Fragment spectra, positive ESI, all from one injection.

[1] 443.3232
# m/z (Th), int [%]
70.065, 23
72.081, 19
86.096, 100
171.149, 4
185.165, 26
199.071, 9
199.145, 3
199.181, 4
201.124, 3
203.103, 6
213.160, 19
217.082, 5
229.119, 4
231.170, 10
Likely formula C22H42N4O5 ([M+H]+, ion C22H43N4O5+). RT 217 s.
Annotated peaks: m/z 70.065 C4H8N+ | m/z 72.081 C4H10N+ | m/z 86.096 C5H12N+ | m/z 171.149 C9H19N2O+ | m/z 185.165 C10H21N2O+ | m/z 199.071 C8H11N2O4+ | m/z 199.181 C11H23N2O+ | m/z 203.103 C8H15N2O4+ | m/z 213.160 C11H21N2O2+ | m/z 217.082 C8H13N2O5+ | m/z 231.170 C11H23N2O3+

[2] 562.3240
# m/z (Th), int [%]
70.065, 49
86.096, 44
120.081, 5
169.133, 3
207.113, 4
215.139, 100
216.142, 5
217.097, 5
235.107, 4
Ion formula C28H44N5O7+; adduct and structure open. Class: Polypeptides. RT 223 s.
Annotated peaks: m/z 70.065 C4H8N+ | m/z 86.096 C5H12N+ | m/z 120.081 C8H10N+ | m/z 215.139 C10H19N2O3+ | m/z 217.097 C12H13N2O2+ | m/z 235.107 C12H15N2O3+

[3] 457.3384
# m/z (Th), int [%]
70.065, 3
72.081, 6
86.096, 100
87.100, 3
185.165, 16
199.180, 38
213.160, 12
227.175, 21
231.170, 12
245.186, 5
Ion formula C23H45N4O5+; adduct and structure open. RT 226 s.
Annotated peaks: m/z 72.081 C4H10N+ | m/z 86.096 C5H12N+ | m/z 185.165 C10H21N2O+ | m/z 199.180 C11H23N2O+ | m/z 213.160 C11H21N2O2+ | m/z 227.175 C12H23N2O2+ | m/z 231.170 C11H23N2O3+ | m/z 245.186 C12H25N2O3+

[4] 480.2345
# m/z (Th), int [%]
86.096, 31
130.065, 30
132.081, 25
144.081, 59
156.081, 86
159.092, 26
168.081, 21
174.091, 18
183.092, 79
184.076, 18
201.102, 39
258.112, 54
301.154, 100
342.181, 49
Likely formula C23H33N3O8 ([M+H]+, ion C23H34N3O8+). Class: Carboxylic acids and derivatives. RT 231 s.
Annotated peaks: m/z 86.096 C5H12N+ | m/z 130.065 C9H8N+ | m/z 132.081 C9H10N+ | m/z 144.081 C10H10N+ | m/z 156.081 C11H10N+ | m/z 159.092 C10H11N2+ | m/z 168.081 C12H10N+ | m/z 174.091 C11H12NO+ | m/z 183.092 C12H11N2+ | m/z 184.076 C12H10NO+ | m/z 201.102 C12H13N2O+ | m/z 258.112 C15H16NO3+ | m/z 301.154 C17H21N2O3+ | m/z 342.181 C19H24N3O3+

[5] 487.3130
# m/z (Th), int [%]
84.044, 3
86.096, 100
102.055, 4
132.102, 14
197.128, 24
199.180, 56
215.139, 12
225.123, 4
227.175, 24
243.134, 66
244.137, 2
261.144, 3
Ion formula C23H43N4O7+; adduct and structure open. RT 218 s.
Annotated peaks: m/z 86.096 C5H12N+ | m/z 132.102 C6H14NO2+ | m/z 197.128 C10H17N2O2+ | m/z 199.180 C11H23N2O+ | m/z 215.139 C10H19N2O3+ | m/z 225.123 C11H17N2O3+ | m/z 227.175 C12H23N2O2+ | m/z 243.134 C11H19N2O4+

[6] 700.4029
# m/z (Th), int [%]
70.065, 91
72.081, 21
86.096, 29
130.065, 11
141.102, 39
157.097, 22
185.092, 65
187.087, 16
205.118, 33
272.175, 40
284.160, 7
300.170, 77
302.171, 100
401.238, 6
Likely formula C35H53N7O8 ([M+H]+, ion C35H54N7O8+). RT 231 s.
Annotated peaks: m/z 70.065 C4H8N+ | m/z 72.081 C4H10N+ | m/z 86.096 C5H12N+ | m/z 130.065 C9H8N+ | m/z 141.102 C7H13N2O+ | m/z 157.097 C7H13N2O2+ | m/z 185.092 C8H13N2O3+ | m/z 187.087 C11H11N2O+ | m/z 205.118 C8H17N2O4+ | m/z 272.175 C16H22N3O+ | m/z 284.160 C13H22N3O4+ | m/z 300.170 C17H22N3O2+ | m/z 302.171 C13H24N3O5+ | m/z 401.238 C18H33N4O6+

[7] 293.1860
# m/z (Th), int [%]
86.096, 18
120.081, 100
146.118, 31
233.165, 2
Likely formula C16H24N2O3 ([M+H]+, ion C16H25N2O3+). Class: Carboxylic acids and derivatives. RT 232 s.
Annotated peaks: m/z 86.096 C5H12N+ | m/z 120.081 C8H10N+ | m/z 146.118 C7H16NO2+
Chance of each structure for C16H24N2O3 [M+H]+: 46% COC(=O)C(CC(C)C)NC(=O)C(N)Cc1ccccc1 | 7% COC(=O)C(Cc1ccccc1)NC(=O)C(N)CC(C)C | 3% CCC(C)C(NC(=O)C(N)Cc1ccccc1)C(=O)OC (in silico) | 44% something else

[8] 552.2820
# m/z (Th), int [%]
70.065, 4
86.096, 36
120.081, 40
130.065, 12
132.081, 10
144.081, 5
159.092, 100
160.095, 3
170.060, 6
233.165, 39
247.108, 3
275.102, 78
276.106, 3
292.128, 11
Ion formula C29H38N5O6+; adduct and structure open. RT 221 s.
Annotated peaks: m/z 86.096 C5H12N+ | m/z 120.081 C8H10N+ | m/z 130.065 C9H8N+ | m/z 132.081 C9H10N+ | m/z 144.081 C10H10N+ | m/z 159.092 C10H11N2+ | m/z 170.060 C11H8NO+ | m/z 233.165 C14H21N2O+ | m/z 275.102 C14H15N2O4+ | m/z 292.128 C14H18N3O4+

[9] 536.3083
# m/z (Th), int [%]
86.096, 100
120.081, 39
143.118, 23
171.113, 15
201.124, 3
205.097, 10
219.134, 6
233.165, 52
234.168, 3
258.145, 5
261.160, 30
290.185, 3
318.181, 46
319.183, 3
Likely formula C26H41N5O7 ([M+H]+, ion C26H42N5O7+). Class: Polypeptides. RT 220 s.
Annotated peaks: m/z 86.096 C5H12N+ | m/z 120.081 C8H10N+ | m/z 143.118 C7H15N2O+ | m/z 171.113 C8H15N2O2+ | m/z 205.097 C11H13N2O2+ | m/z 219.134 C9H19N2O4+ | m/z 233.165 C14H21N2O+ | m/z 258.145 C11H20N3O4+ | m/z 261.160 C15H21N2O2+ | m/z 318.181 C17H24N3O3+

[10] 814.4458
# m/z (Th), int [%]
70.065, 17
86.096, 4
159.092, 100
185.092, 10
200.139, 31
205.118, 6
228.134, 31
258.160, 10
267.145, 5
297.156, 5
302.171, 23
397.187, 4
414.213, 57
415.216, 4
Likely formula C39H59N9O10 ([M+H]+, ion C39H60N9O10+). RT 232 s.
Annotated peaks: m/z 70.065 C4H8N+ | m/z 159.092 C10H11N2+ | m/z 185.092 C8H13N2O3+ | m/z 200.139 C9H18N3O2+ | m/z 205.118 C8H17N2O4+ | m/z 228.134 C10H18N3O3+ | m/z 258.160 C15H20N3O+ | m/z 267.145 C12H19N4O3+ | m/z 297.156 C13H21N4O4+ | m/z 302.171 C13H24N3O5+
Chance of each structure for C39H59N9O10 [M+H]+: 11% CC(C)CC(NC(=O)C(N)CC(N)=O)C(=O)NC(Cc1c[nH]c2ccccc12)C(=O)NC(C(=O)N1CCCC1C(=O)NC(CO)C(=O)NC(C(=O)O)C(C)C)C(C)C (in silico) | 89% something else

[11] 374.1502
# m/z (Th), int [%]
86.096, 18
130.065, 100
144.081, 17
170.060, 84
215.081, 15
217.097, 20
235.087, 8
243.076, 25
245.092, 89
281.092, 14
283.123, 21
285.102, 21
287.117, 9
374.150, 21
Ion formula C22H20N3O3+; adduct and structure open. This ion alone may not settle the call. RT 222 s.
Annotated peaks: m/z 130.065 C9H8N+ | m/z 144.081 C10H10N+ | m/z 170.060 C11H8NO+ | m/z 215.081 C12H11N2O2+ | m/z 217.097 C12H13N2O2+ | m/z 235.087 C15H11N2O+ | m/z 243.076 C13H11N2O3+ | m/z 245.092 C13H13N2O3+ | m/z 281.092 C16H13N2O3+ loss of C6H7N | m/z 283.123 C20H15N2+ loss of C2H5NO3 | m/z 285.102 C19H13N2O+ loss of C3H7NO2 | m/z 287.117 C19H15N2O+ loss of C3H5NO2 | m/z 374.150 precursor

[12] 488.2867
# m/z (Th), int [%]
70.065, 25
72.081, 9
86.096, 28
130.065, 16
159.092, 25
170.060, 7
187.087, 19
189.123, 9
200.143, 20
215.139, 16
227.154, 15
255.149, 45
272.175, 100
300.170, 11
Likely formula C25H37N5O5 ([M+H]+, ion C25H38N5O5+). RT 227 s.
Annotated peaks: m/z 70.065 C4H8N+ | m/z 72.081 C4H10N+ | m/z 86.096 C5H12N+ | m/z 130.065 C9H8N+ | m/z 159.092 C10H11N2+ | m/z 170.060 C11H8NO+ | m/z 187.087 C11H11N2O+ | m/z 189.123 C8H17N2O3+ | m/z 200.143 C14H18N+ | m/z 215.139 C10H19N2O3+ | m/z 227.154 C15H19N2+ | m/z 255.149 C16H19N2O+ | m/z 272.175 C16H22N3O+ | m/z 300.170 C17H22N3O2+
Chance of each structure for C25H37N5O5 [M+H]+: 6% CC(C)CC(NC(=O)C(N)Cc1c[nH]c2ccccc12)C(=O)NC(CC(C)C)C(=O)NCC(=O)O (in silico) | 5% CCC(C)C(NC(=O)C(N)Cc1c[nH]c2ccccc12)C(=O)NC(CC(C)C)C(=O)NCC(=O)O (in silico) | 89% something else

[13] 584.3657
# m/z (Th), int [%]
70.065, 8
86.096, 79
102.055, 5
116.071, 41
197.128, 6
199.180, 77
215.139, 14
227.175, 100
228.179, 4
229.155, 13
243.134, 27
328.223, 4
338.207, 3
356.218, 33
Likely formula C28H49N5O8 ([M+H]+, ion C28H50N5O8+). RT 224 s.
Annotated peaks: m/z 70.065 C4H8N+ | m/z 86.096 C5H12N+ | m/z 102.055 C4H8NO2+ | m/z 116.071 C5H10NO2+ | m/z 197.128 C10H17N2O2+ | m/z 199.180 C11H23N2O+ | m/z 215.139 C10H19N2O3+ | m/z 227.175 C12H23N2O2+ | m/z 229.155 C11H21N2O3+ | m/z 243.134 C11H19N2O4+ | m/z 328.223 C16H30N3O4+ | m/z 356.218 C17H30N3O5+

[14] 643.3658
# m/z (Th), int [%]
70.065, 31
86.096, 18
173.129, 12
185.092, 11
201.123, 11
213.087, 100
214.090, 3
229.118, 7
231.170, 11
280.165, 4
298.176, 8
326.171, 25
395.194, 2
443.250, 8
Likely formula C29H50N6O10 ([M+H]+, ion C29H51N6O10+). RT 213 s.
Annotated peaks: m/z 70.065 C4H8N+ | m/z 86.096 C5H12N+ | m/z 173.129 C8H17N2O2+ | m/z 185.092 C8H13N2O3+ | m/z 201.123 C9H17N2O3+ | m/z 213.087 C9H13N2O4+ | m/z 229.118 C10H17N2O4+ | m/z 231.170 C11H23N2O3+ | m/z 280.165 C14H22N3O3+ | m/z 298.176 C14H24N3O4+ | m/z 326.171 C15H24N3O5+ | m/z 443.250 C20H35N4O7+

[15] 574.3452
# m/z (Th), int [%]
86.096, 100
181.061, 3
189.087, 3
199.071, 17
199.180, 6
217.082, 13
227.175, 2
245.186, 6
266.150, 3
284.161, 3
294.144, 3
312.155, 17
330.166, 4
Likely formula C26H47N5O9 ([M+H]+, ion C26H48N5O9+). RT 216 s.
Annotated peaks: m/z 86.096 C5H12N+ | m/z 199.071 C8H11N2O4+ | m/z 199.180 C11H23N2O+ | m/z 217.082 C8H13N2O5+ | m/z 245.186 C12H25N2O3+ | m/z 312.155 C14H22N3O5+

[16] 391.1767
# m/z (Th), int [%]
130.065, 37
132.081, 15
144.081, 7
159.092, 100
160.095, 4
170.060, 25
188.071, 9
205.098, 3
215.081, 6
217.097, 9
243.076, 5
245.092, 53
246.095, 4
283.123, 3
[M+H]+, C22H22N4O3, NC(Cc1c[nH]c2ccccc12)C(=O)NC(Cc1c[nH]c2ccccc12)C(=O)O, H-trp-trp-oh [level 2]. RT 222 s.
Annotated peaks: m/z 130.065 C9H8N+ indolylmethyl (quinolinium) | m/z 132.081 C9H10N+ (*Cc1c[nH]c2ccccc12) | m/z 144.081 C10H10N+ | m/z 159.092 C10H11N2+ tryptophan immonium | m/z 170.060 C11H8NO+ | m/z 188.071 C11H10NO2+ (*C(Cc1c[nH]c2ccccc12)C(=O)O) | m/z 205.098 C11H13N2O2+ (*NC(Cc1c[nH]c2ccccc12)C(=O)O) | m/z 215.081 C12H11N2O2+ | m/z 217.097 C12H13N2O2+ | m/z 243.076 C13H11N2O3+ | m/z 245.092 C13H13N2O3+ | m/z 283.123 C20H15N2+

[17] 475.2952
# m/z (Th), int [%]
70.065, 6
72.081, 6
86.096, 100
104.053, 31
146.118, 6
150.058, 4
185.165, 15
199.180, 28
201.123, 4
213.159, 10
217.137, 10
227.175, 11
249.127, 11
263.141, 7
Likely formula C22H42N4O5S ([M+H]+, ion C22H43N4O5S+). RT 221 s.
Annotated peaks: m/z 70.065 C4H8N+ | m/z 72.081 C4H10N+ | m/z 86.096 C5H12N+ | m/z 104.053 C4H10NS+ | m/z 146.118 C7H16NO2+ | m/z 150.058 C5H12NO2S+ | m/z 185.165 C10H21N2O+ | m/z 199.180 C11H23N2O+ | m/z 201.123 C9H17N2O3+ | m/z 213.159 C11H21N2O2+ | m/z 217.137 C10H21N2OS+ | m/z 227.175 C12H23N2O2+

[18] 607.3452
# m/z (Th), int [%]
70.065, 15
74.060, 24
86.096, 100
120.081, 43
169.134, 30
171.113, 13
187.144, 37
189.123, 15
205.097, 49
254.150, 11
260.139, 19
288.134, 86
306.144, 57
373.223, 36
Likely formula C29H46N6O8 ([M+H]+, ion C29H47N6O8+). RT 218 s.
Annotated peaks: m/z 70.065 C4H8N+ | m/z 74.060 C3H8NO+ | m/z 86.096 C5H12N+ | m/z 120.081 C8H10N+ | m/z 169.134 C9H17N2O+ | m/z 171.113 C8H15N2O2+ | m/z 187.144 C9H19N2O2+ | m/z 189.123 C8H17N2O3+ | m/z 205.097 C11H13N2O2+ | m/z 254.150 C12H20N3O3+ | m/z 260.139 C14H18N3O2+ | m/z 288.134 C15H18N3O3+ | m/z 306.144 C15H20N3O4+

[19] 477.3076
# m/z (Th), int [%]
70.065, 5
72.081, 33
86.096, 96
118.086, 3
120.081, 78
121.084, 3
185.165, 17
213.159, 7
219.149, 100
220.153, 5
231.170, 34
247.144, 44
Ion formula C25H41N4O5+; adduct and structure open. RT 229 s.
Annotated peaks: m/z 70.065 C4H8N+ | m/z 72.081 C4H10N+ | m/z 86.096 C5H12N+ | m/z 120.081 C8H10N+ | m/z 185.165 C10H21N2O+ | m/z 213.159 C11H21N2O2+ | m/z 219.149 C13H19N2O+ | m/z 231.170 C11H23N2O3+ | m/z 247.144 C14H19N2O2+

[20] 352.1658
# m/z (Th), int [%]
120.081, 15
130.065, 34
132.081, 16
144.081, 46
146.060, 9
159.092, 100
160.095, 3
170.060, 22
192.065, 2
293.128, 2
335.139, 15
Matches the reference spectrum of Trp-Phe. Formula C20H21N3O3, ion [M+H]+, structure c1[nH]c2ccccc2c1CC(N)C(=O)NC(Cc1ccccc1)C(=O)O. RT 217 s.
Annotated peaks: m/z 120.081 C8H10N+ phenylalanine immonium | m/z 130.065 C9H8N+ indolylmethyl (quinolinium) | m/z 132.081 C9H10N+ (*Cc1c[nH]c2ccccc12) | m/z 144.081 C10H10N+ | m/z 146.060 C9H8NO+ | m/z 159.092 C10H11N2+ tryptophan immonium | m/z 170.060 C11H8NO+ | m/z 192.065 C10H10NO3+ (*C(=O)NC(Cc1ccccc1)C(=O)O) | m/z 293.128 C18H17N2O2+ loss of C2H5NO | m/z 335.139 C20H19N2O3+ loss of NH3

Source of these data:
Species named by the depositors: Mammalia
MS platform: Q Exactive
Study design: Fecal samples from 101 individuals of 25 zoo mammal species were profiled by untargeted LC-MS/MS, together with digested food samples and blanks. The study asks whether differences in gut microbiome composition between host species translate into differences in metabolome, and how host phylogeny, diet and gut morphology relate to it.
Extract: 50% methanol
Material: in vitro digested food
Method: LC-MS/MS, Q Exactive, DDA
Dataset: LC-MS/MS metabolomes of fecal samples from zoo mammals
